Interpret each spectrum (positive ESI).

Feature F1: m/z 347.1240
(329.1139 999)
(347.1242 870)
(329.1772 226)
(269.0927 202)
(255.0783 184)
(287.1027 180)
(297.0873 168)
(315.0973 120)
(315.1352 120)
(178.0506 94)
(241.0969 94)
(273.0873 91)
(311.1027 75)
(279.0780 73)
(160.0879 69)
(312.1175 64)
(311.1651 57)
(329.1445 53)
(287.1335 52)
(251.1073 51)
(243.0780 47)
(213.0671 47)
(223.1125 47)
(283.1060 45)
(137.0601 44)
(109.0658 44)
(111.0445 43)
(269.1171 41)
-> Ion formula probably C17H19N2O6+. Observed at 2.9 min.
Peaks: 347.1242: C17H19N2O6+ precursor; 329.1139: C17H17N2O5+; 315.0973: C16H15N2O5+; 311.1027: C17H15N2O4+; 297.0873: C16H13N2O4+; 287.1027: C15H15N2O4+; 279.0780: C16H11N2O3+; 273.0873: C14H13N2O4+; 269.0927: C15H13N2O3+; 255.0783: C14H11N2O3+; 243.0780: C13H11N2O3+; 241.0969: C14H13N2O2+; 223.1125: C16H15O+; 213.0671: C12H9N2O2+; 178.0506: C9H8NO3+; 137.0601: C8H9O2+; 111.0445: C6H7O2+; 109.0658: C7H9O+

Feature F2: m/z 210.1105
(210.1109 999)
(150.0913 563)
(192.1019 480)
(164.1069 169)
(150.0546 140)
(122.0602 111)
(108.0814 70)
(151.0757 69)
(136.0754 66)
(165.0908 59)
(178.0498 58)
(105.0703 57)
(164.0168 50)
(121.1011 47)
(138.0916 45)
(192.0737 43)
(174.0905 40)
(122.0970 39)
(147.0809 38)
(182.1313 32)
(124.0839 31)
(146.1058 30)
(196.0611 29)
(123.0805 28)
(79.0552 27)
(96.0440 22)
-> Likely formula C9H17NO3 ([M+Na]+, ion C9H17NNaO3+). Likely class: Fatty Acyls. This ion alone may not settle the call. Observed at 3.2 min.
Peaks: 210.1109: C9H17NNaO3+ precursor; 151.0757: C9H11O2+; 150.0913: C9H12NO+; 138.0916: C8H12NO+; 136.0754: C8H10NO+; 123.0805: C8H11O+; 122.0970: C8H12N+; 122.0602: C7H8NO+; 121.1011: C9H13+; 108.0814: C7H10N+; 105.0703: C8H9+; 79.0552: C6H7+

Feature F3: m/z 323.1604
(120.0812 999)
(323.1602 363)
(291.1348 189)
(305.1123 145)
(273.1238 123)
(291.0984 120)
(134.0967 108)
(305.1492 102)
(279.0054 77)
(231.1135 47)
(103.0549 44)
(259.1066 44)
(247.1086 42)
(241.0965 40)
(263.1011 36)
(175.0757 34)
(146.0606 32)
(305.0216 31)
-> Ion formula C16H23N2O5+; adduct and structure open. This ion alone may not settle the call. Observed at 2.9 min.
Peaks: 323.1602: C16H23N2O5+ precursor; 291.1348: C15H19N2O4+; 273.1238: C15H17N2O3+; 247.1086: C13H15N2O3+; 231.1135: C13H15N2O2+; 134.0967: C9H12N+; 120.0812: C8H10N+; 103.0549: C8H7+

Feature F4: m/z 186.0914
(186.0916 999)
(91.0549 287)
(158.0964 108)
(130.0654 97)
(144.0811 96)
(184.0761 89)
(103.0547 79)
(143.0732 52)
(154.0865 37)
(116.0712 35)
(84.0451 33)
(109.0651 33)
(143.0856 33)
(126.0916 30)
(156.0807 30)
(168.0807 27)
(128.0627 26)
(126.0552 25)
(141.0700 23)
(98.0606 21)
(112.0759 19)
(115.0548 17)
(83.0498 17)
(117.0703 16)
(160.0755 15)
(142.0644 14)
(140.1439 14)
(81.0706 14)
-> Formula only (level 4): ion C12H12NO+; adduct uncertain. Observed at 3.3 min.
Peaks: 186.0916: C12H12NO+ precursor; 168.0807: C12H10N+; 160.0755: C10H10NO+; 158.0964: C11H12N+; 156.0807: C11H10N+; 144.0811: C10H10N+; 143.0856: C11H11+; 143.0732: C10H9N+•; 141.0700: C11H9+; 130.0654: C9H8N+; 117.0703: C9H9+; 115.0548: C9H7+; 109.0651: C7H9O+; 103.0547: C8H7+; 98.0606: C5H8NO+; 91.0549: C7H7+; 84.0451: C4H6NO+; 83.0498: C5H7O+; 81.0706: C6H9+

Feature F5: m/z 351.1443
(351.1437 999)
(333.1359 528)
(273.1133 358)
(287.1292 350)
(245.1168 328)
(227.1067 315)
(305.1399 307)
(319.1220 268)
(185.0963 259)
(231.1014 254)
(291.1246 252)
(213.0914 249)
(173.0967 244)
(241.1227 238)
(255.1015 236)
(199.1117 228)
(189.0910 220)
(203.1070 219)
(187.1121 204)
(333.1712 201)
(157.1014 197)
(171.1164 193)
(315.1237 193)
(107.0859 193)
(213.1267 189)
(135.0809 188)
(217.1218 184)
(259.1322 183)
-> Ion formula C18H23O7+; adduct and structure open. Observed at 3.7 min.
Peaks: 351.1437: C18H23O7+ precursor; 333.1359: C18H21O6+; 315.1237: C18H19O5+; 305.1399: C17H21O5+; 291.1246: C16H19O5+; 287.1292: C17H19O4+; 273.1133: C16H17O4+; 255.1015: C16H15O3+; 241.1227: C16H17O2+; 231.1014: C14H15O3+; 227.1067: C15H15O2+; 213.0914: C14H13O2+; 203.1070: C13H15O2+; 199.1117: C14H15O+; 189.0910: C12H13O2+; 187.1121: C13H15O+; 185.0963: C13H13O+; 173.0967: C12H13O+; 157.1014: C12H13+; 135.0809: C9H11O+; 107.0859: C8H11+

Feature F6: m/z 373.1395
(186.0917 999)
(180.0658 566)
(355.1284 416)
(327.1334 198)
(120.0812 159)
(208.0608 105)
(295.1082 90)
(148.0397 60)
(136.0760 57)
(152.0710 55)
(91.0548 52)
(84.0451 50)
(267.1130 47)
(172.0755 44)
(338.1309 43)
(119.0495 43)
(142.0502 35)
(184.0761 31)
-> Likely formula C19H20N2O6 ([M+H]+, ion C19H21N2O6+). Observed at 3.6 min.
Peaks: 355.1284: C19H19N2O5+; 295.1082: C17H15N2O3+; 267.1130: C16H15N2O2+; 208.0608: C10H10NO4+; 186.0917: C12H12NO+; 180.0658: C9H10NO3+; 172.0755: C11H10NO+; 152.0710: C8H10NO2+; 148.0397: C8H6NO2+; 136.0760: C8H10NO+; 120.0812: C8H10N+; 119.0495: C8H7O+; 91.0548: C7H7+; 84.0451: C4H6NO+

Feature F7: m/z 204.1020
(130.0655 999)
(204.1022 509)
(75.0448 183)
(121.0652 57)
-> Ion formula C12H14NO2+; adduct and structure open. Observed at 3.3 min.
Peaks: 204.1022: C12H14NO2+ precursor; 130.0655: C9H8N+; 121.0652: C8H9O+; 75.0448: C3H7O2+

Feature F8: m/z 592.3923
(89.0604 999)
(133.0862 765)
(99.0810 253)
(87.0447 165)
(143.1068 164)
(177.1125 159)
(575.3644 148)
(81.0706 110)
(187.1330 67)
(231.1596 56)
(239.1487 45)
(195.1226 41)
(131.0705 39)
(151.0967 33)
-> Likely formula C26H54O13 ([M+NH4]+, ion C26H58NO13+). Likely class: Organooxygen compounds. Observed at 3.6 min.
Peaks: 575.3644: C26H55O13+; 239.1487: C10H23O6+; 231.1596: C12H23O4+; 195.1226: C8H19O5+; 187.1330: C10H19O3+; 177.1125: C8H17O4+; 143.1068: C8H15O2+; 133.0862: C6H13O3+; 99.0810: C6H11O+; 89.0604: C4H9O2+; 87.0447: C4H7O2+; 81.0706: C6H9+

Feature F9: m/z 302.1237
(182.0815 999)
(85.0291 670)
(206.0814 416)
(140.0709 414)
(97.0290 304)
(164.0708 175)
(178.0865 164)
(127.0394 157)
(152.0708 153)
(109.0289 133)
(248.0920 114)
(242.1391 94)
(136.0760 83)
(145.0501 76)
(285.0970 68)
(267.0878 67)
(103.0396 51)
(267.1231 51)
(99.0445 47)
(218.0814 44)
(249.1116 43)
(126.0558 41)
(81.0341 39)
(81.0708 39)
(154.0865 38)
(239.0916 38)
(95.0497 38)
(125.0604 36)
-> Ion formula C13H20NO7+; adduct and structure open. Observed at 2.8 min.
Peaks: 285.0970: C13H17O7+; 267.0878: C13H15O6+; 248.0920: C13H14NO4+; 218.0814: C12H12NO3+; 206.0814: C11H12NO3+; 182.0815: C9H12NO3+; 178.0865: C10H12NO2+; 164.0708: C9H10NO2+; 152.0708: C8H10NO2+; 145.0501: C6H9O4+; 140.0709: C7H10NO2+; 136.0760: C8H10NO+; 127.0394: C6H7O3+; 126.0558: C6H8NO2+; 109.0289: C6H5O2+; 103.0396: C4H7O3+; 99.0445: C5H7O2+; 97.0290: C5H5O2+; 85.0291: C4H5O2+

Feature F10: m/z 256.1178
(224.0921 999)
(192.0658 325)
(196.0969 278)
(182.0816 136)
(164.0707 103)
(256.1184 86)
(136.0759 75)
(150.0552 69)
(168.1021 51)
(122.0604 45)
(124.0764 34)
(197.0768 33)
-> Likely formula C12H17NO5 ([M+H]+, ion C12H18NO5+). Observed at 3.4 min.
Peaks: 256.1184: C12H18NO5+ precursor; 224.0921: C11H14NO4+; 196.0969: C10H14NO3+; 192.0658: C10H10NO3+; 182.0816: C9H12NO3+; 168.1021: C9H14NO2+; 164.0707: C9H10NO2+; 150.0552: C8H8NO2+; 136.0759: C8H10NO+; 122.0604: C7H8NO+
Structure candidates for C12H17NO5 [M+H]+, most likely first: COC(=O)CCC1(C)C=C(CC(=O)OC)NC1=O 0.08; COC(=O)C=C1CNC(=O)C1(C)CCC(=O)OC 0.06; COC(=O)CCC1C(=O)NC2(C)OC(=O)CC12C 0.04; not listed 0.82

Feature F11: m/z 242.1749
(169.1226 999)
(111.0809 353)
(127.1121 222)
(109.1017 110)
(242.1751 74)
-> Ion formula probably C13H24NO3+. Observed at 3.0 min.
Peaks: 242.1751: C13H24NO3+ precursor; 169.1226: C10H17O2+; 127.1121: C8H15O+; 111.0809: C7H11O+; 109.1017: C8H13+

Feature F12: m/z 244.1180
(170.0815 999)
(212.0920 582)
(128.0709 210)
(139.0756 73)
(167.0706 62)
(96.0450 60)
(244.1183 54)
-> Ion formula C11H18NO5+; adduct and structure open. Observed at 3.2 min.
Peaks: 244.1183: C11H18NO5+ precursor; 212.0920: C10H14NO4+; 170.0815: C8H12NO3+; 167.0706: C9H11O3+; 139.0756: C8H11O2+; 128.0709: C6H10NO2+; 96.0450: C5H6NO+

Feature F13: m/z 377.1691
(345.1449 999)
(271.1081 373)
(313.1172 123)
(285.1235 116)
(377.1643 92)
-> No confident match or formula. Observed at 3.5 min.

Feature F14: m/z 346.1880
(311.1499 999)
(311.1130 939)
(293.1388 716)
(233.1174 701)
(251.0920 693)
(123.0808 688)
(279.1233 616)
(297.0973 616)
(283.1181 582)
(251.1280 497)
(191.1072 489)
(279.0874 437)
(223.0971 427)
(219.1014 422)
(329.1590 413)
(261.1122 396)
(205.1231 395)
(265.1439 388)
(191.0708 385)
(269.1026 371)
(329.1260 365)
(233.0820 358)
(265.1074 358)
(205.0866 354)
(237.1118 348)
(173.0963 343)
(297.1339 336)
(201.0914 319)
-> Likely formula C16H24O7 ([M+NH4]+, ion C16H28NO7+). Observed at 3.7 min.
Peaks: 311.1499: C16H23O6+; 297.1339: C15H21O6+; 293.1388: C16H21O5+; 283.1181: C14H19O6+; 279.1233: C15H19O5+; 269.1026: C13H17O6+; 265.1439: C15H21O4+; 265.1074: C14H17O5+; 261.1122: C15H17O4+; 251.1280: C14H19O4+; 251.0920: C13H15O5+; 233.1174: C14H17O3+; 233.0820: C13H13O4+; 219.1014: C13H15O3+; 205.1231: C13H17O2+; 201.0914: C13H13O2+; 173.0963: C12H13O+; 123.0808: C8H11O+

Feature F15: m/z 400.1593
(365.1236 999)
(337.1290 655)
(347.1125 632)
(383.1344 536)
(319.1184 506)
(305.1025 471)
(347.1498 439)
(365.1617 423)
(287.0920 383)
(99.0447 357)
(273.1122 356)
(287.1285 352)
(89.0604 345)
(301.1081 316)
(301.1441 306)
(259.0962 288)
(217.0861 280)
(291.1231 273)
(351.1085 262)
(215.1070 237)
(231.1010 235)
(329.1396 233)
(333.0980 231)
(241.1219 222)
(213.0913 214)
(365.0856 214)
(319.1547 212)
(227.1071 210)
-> Likely formula C18H22O9 ([M+NH4]+, ion C18H26NO9+). Observed at 3.3 min.
Peaks: 383.1344: C18H23O9+; 365.1236: C18H21O8+; 351.1085: C17H19O8+; 347.1125: C18H19O7+; 337.1290: C17H21O7+; 333.0980: C17H17O7+; 319.1184: C17H19O6+; 305.1025: C16H17O6+; 301.1081: C17H17O5+; 291.1231: C16H19O5+; 287.1285: C17H19O4+; 287.0920: C16H15O5+; 273.1122: C16H17O4+; 259.0962: C15H15O4+; 227.1071: C15H15O2+; 217.0861: C13H13O3+; 215.1070: C14H15O2+; 213.0913: C14H13O2+; 99.0447: C5H7O2+; 89.0604: C4H9O2+

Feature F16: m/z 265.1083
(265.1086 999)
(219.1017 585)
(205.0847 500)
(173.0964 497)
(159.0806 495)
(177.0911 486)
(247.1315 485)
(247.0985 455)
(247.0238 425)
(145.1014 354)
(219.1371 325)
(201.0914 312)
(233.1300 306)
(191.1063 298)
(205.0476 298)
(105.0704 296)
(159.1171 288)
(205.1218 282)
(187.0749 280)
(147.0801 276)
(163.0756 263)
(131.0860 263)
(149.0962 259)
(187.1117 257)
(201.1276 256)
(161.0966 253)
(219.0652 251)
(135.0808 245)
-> Ion formula C14H17O5+; adduct and structure open. Observed at 3.3 min.
Peaks: 265.1086: C14H17O5+ precursor; 247.0985: C14H15O4+; 219.1017: C13H15O3+; 219.0652: C12H11O4+; 201.0914: C13H13O2+; 187.1117: C13H15O+; 177.0911: C11H13O2+; 173.0964: C12H13O+; 163.0756: C10H11O2+; 161.0966: C11H13O+; 159.1171: C12H15+; 159.0806: C11H11O+; 149.0962: C10H13O+; 147.0801: C10H11O+; 145.1014: C11H13+; 135.0808: C9H11O+; 131.0860: C10H11+; 105.0704: C8H9+

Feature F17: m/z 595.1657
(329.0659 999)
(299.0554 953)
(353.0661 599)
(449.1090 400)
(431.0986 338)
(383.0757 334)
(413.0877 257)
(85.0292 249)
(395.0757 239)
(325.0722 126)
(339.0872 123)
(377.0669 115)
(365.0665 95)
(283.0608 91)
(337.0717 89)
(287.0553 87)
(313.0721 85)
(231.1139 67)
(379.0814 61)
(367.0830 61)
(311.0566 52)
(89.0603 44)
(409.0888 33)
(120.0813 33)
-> Ion formula C27H31O15+; adduct and structure open. Observed at 3.1 min.
Peaks: 449.1090: C21H21O11+; 431.0986: C21H19O10+; 413.0877: C21H17O9+; 383.0757: C20H15O8+; 367.0830: C20H15O7+; 353.0661: C19H13O7+; 339.0872: C19H15O6+; 337.0717: C19H13O6+; 329.0659: C17H13O7+; 325.0722: C18H13O6+; 313.0721: C17H13O6+; 311.0566: C17H11O6+; 299.0554: C16H11O6+; 287.0553: C15H11O6+; 283.0608: C16H11O5+; 89.0603: C4H9O2+; 85.0292: C4H5O2+

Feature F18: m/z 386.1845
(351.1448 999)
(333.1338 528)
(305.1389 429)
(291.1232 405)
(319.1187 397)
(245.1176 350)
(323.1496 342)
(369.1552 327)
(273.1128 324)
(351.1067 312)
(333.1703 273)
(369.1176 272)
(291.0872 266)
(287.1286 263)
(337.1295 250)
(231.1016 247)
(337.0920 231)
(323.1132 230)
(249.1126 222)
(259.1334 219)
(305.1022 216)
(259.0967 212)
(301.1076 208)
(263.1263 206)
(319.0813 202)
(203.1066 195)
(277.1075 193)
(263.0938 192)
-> No annotation. Observed at 3.6 min.

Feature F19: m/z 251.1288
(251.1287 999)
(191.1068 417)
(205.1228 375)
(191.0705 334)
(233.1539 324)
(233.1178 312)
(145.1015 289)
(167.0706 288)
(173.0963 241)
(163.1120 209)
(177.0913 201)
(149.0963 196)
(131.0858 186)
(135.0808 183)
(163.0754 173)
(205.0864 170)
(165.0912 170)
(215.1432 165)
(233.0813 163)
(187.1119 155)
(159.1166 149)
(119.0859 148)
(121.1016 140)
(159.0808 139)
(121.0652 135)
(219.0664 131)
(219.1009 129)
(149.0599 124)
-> Ion formula C14H19O4+; adduct and structure open. Observed at 3.8 min.
Peaks: 251.1287: C14H19O4+ precursor; 233.1178: C14H17O3+; 205.1228: C13H17O2+; 205.0864: C12H13O3+; 191.1068: C12H15O2+; 191.0705: C11H11O3+; 187.1119: C13H15O+; 177.0913: C11H13O2+; 173.0963: C12H13O+; 167.0706: C9H11O3+; 165.0912: C10H13O2+; 163.1120: C11H15O+; 163.0754: C10H11O2+; 159.1166: C12H15+; 159.0808: C11H11O+; 149.0963: C10H13O+; 149.0599: C9H9O2+; 145.1015: C11H13+; 135.0808: C9H11O+; 131.0858: C10H11+; 121.1016: C9H13+; 121.0652: C8H9O+; 119.0859: C9H11+

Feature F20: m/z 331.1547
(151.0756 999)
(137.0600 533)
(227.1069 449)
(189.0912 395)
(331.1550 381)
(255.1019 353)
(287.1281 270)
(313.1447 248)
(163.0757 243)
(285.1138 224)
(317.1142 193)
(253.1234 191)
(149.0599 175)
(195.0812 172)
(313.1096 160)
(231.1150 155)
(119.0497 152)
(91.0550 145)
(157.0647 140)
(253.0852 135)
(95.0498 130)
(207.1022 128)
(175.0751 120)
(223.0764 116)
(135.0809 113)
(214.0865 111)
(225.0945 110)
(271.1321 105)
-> Ion formula C19H23O5+; adduct and structure open. Observed at 3.8 min.
Peaks: 331.1550: C19H23O5+ precursor; 313.1447: C19H21O4+; 287.1281: C17H19O4+; 285.1138: C17H17O4+; 255.1019: C16H15O3+; 253.1234: C17H17O2+; 227.1069: C15H15O2+; 207.1022: C12H15O3+; 195.0812: C14H11O+; 189.0912: C12H13O2+; 163.0757: C10H11O2+; 157.0647: C11H9O+; 151.0756: C9H11O2+; 149.0599: C9H9O2+; 137.0600: C8H9O2+; 135.0809: C9H11O+; 119.0497: C8H7O+; 95.0498: C6H7O+; 91.0550: C7H7+

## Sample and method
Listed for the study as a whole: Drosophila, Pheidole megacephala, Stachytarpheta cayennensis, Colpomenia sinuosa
Acquired on: Q Exactive
Run details: latitude and longitude as deposited: 21.63 N, 158.05 W; material: seawater dissolved organic matter; method: C18 reverse phase, positive mode, Q Exactive; extract: methanol (100%)
Data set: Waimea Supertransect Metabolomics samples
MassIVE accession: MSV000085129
